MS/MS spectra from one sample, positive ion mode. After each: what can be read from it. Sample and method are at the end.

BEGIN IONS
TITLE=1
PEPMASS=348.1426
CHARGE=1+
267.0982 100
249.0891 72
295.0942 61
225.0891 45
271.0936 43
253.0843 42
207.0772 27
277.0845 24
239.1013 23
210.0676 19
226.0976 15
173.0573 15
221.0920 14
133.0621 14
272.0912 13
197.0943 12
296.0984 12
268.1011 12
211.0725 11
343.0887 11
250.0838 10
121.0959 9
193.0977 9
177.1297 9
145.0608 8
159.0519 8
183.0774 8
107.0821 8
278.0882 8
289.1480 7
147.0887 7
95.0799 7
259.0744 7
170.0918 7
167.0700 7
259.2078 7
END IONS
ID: Main product ions: 295.0942 C18H15O4+, 267.0982 C17H15O3+, 249.0891 C17H13O2+, 225.0891 C15H13O2+. Ion C18H22NO6+, likely [M+NH4]+ of C18H18O6; structure open. Retention time: 4.1 min.

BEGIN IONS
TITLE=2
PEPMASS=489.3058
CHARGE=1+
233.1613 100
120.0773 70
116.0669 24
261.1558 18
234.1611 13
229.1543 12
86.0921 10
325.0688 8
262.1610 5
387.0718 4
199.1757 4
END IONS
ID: Main product ions: 261.1558 C15H21N2O2+, 233.1613 C14H21N2O+. Ion C26H41N4O5+, likely [M+H]+ of C26H40N4O5; structure open. Class: Polypeptides. Retention time: 4.1 min.

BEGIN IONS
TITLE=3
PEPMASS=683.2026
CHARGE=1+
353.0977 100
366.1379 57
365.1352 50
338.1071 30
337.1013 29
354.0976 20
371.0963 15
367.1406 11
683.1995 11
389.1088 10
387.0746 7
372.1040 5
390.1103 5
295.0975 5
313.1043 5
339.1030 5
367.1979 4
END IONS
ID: Peaks explained: 389.1088 C25H18NaO3+, 365.1352 C22H21O5+. Composition C36H36NaO12+; not identified further. Retention time: 4.1 min.

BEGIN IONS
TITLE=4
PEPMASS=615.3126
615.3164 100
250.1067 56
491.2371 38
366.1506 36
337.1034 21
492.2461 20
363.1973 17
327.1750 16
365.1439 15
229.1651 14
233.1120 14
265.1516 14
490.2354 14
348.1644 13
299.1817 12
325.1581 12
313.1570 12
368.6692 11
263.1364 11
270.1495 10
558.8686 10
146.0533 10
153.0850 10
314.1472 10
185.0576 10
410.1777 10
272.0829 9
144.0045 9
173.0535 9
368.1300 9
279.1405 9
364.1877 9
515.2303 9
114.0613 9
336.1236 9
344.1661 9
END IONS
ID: Not annotated. Retention time: 4.4 min.

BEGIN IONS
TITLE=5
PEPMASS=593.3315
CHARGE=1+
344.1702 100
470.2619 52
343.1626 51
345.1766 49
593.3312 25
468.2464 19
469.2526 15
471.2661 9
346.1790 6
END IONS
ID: Assigned ions: 345.1766 C19H25N2O4+, 344.1702 C22H22N3O+, 343.1626 C19H23N2O4+. Ion C33H45N4O6+, likely [M+H]+ of C33H44N4O6; structure open. Retention time: 4.5 min.
Structure candidates for C33H44N4O6 [M+H]+, most likely first: Urobilinogen, CCC1=C(C)C(Cc2[nH]c(Cc3[nH]c(CC4NC(=O)C(C)=C4CC)c(C)c3CCC(=O)O)c(CCC(=O)O)c2C)NC1=O 49% | CCC1=C(C)C(Cc2[nH]c(Cc3[nH]c(CC4NC(=O)C(CC)=C4C)c(C)c3CCC(=O)O)c(CCC(=O)O)c2C)NC1=O 3% | CCC=C(C)C(Cc1[nH]c(C=C2N=C(CC3NC(=O)C(C)=C3CC)C(C)=C2CCC(=O)O)c(CCC(=O)O)c1C)NC=O 3% | not listed 45%

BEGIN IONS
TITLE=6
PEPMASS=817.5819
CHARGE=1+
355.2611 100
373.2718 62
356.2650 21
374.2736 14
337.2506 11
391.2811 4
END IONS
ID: Composition C48H81O10+; not identified further. Class: Steroids and steroid derivatives. Retention time: 5.0 min.

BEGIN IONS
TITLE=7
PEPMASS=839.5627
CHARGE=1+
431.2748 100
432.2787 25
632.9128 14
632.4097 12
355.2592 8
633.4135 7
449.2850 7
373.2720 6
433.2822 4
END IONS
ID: Composition C48H80NaO10+; not identified further. Class: Steroids and steroid derivatives. Retention time: 5.0 min.

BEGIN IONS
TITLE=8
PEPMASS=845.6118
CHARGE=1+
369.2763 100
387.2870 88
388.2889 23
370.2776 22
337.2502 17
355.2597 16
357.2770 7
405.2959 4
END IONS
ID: Fragment formulas: 387.2870 C25H39O3+, 369.2763 C25H37O2+, 355.2597 C24H35O2+, 337.2502 C24H33O+. Composition C50H85O10+; not identified further. Class: Steroids and steroid derivatives. Retention time: 5.7 min.
Structure candidates for C25H42O5 [2M+H]+, most likely first: Cholic Acid, Methyl Ester, COC(=O)CCC(C)C1CCC2C3C(O)CC4CC(O)CCC4(C)C3CC(O)C12C 30% | COC(=O)CCC(C)C1CC(O)C2C3C(O)CC4CC(O)CCC4(C)C3CCC12C 4% | COC(=O)CCC(C)C1CCC2C3CCC4(O)CC(O)CCC4(C)C3CC(O)C12C 3% | not listed 63%

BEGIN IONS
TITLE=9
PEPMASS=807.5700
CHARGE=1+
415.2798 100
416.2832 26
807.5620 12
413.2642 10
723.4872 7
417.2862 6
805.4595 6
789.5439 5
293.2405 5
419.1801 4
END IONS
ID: Composition C48H80NaO8+; not identified further. Class: Steroids and steroid derivatives. Retention time: 5.9 min.

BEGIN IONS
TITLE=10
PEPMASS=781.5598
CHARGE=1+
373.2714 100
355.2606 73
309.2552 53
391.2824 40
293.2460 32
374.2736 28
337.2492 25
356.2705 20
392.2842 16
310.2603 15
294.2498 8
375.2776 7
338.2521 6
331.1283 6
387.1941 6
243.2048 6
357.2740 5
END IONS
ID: Composition C48H77O8+; not identified further. Class: Steroids and steroid derivatives. Retention time: 6.0 min.

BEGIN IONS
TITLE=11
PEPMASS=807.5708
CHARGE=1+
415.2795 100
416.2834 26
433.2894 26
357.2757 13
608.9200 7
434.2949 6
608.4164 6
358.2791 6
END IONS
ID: Composition C48H80NaO8+; not identified further. Class: Steroids and steroid derivatives. Retention time: 6.2 min.

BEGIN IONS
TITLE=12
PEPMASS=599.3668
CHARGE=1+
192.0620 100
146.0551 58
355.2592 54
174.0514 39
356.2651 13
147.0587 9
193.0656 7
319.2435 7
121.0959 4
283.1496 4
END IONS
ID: Ion C34H51N2O7+, likely [M+NH4]+ of C34H47NO7; structure open. Retention time: 6.4 min.
Structure candidates for C34H47NO7 [M+NH4]+, most likely first: CC(CCC(=O)O)C1CCC2C3C(O)CC4CC(OC(=O)CC5C(=O)Nc6ccccc65)CCC4(C)C3CC(O)C12C (in silico) 15% | not listed 85%

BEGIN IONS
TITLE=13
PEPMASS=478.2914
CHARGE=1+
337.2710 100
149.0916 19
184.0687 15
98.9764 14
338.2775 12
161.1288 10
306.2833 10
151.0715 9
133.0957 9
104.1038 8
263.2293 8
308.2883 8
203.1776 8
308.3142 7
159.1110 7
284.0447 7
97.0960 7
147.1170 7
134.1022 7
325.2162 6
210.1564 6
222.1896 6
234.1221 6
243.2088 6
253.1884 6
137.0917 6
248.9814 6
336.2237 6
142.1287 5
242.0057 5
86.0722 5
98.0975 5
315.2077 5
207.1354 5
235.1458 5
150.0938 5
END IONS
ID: Composition C23H45NO7P+; not identified further. Class: Glycerophospholipids. Retention time: 6.4 min.

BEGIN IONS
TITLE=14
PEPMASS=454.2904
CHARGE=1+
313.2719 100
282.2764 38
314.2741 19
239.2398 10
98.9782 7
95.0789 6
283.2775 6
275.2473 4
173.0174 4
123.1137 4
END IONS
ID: Lipid: LPE 16:0 (C21H44NO7P, [M+H]+). Retention time: 6.7 min.

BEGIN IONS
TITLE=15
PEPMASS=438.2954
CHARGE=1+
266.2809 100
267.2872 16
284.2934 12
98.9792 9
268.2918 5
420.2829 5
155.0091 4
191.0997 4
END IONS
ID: Level 3: C21H44NO6P | [M+H]+ | LPE O-16:1 or isomer. Class: ether lysophosphatidylethanolamine. Retention time: 6.8 min.

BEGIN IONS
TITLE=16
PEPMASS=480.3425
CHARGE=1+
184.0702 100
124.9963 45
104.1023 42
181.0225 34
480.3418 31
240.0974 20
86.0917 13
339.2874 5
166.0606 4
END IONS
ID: [M+H]+ of LPC O-16:1, C24H50NO6P; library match, given at the level the spectrum supports. Retention time: 6.9 min.

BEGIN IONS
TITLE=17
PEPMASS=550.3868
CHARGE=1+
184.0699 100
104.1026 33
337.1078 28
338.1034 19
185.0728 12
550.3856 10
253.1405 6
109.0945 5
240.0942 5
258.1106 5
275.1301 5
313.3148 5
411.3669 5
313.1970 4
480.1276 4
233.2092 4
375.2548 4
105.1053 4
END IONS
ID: Composition C28H57NO7P+; not identified further. Class: Glycerophospholipids. Retention time: 7.5 min.

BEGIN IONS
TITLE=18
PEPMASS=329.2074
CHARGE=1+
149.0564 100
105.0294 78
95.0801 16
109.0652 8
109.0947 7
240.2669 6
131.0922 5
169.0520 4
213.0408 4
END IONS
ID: Fragment formulas: 149.0564 C7H10NaO2+, 105.0294 C5H6NaO+. Composition C19H30NaO3+; not identified further. Retention time: 7.7 min.

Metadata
Organism: Mus musculus
Acquired on: maXis
Strain: C57BL/6NHsd
Material: feces
Study: Letrozole Treated Mice Fecal Metabolome
